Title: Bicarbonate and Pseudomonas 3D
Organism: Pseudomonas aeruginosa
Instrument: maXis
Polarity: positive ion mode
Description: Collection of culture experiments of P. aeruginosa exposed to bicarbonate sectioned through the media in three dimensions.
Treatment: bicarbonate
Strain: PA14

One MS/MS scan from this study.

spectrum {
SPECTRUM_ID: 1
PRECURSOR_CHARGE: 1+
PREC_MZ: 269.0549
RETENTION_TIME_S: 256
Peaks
- (81.0706,0.07)
- (84.0398,0.08)
- (91.0540,0.09)
- (152.0483,0.15) <C11H6N+>
- (179.0615,1.00) <C12H7N2+ (C2H2O4 lost)>
- (180.0619,0.11)
- (223.0506,0.11) <C13H7N2O2+ (CH2O2 lost)>
- (224.0577,0.15) <C13H8N2O2+•>
- (251.0467,0.24)
- (269.0544,0.11) <C14H9N2O4+ (precursor)>
}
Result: C14H9N2O4+; most likely C14H8N2O4 as [M+H]+. No structure assigned. (p = 0.91).
Chance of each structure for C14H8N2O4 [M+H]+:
  Phenazine-1,6-dicarboxylic acid, O=C(O)c1cccc2nc3c(C(=O)O)cccc3nc12 15%
  phenazine-1,9-dicarboxylic acid, O=C(O)c1cccc2nc3cccc(C(=O)O)c3nc12 5%
  phenazine-1,8-dicarboxylic acid, O=C(O)c1ccc2nc3cccc(C(=O)O)c3nc2c1 5%
  other 75%
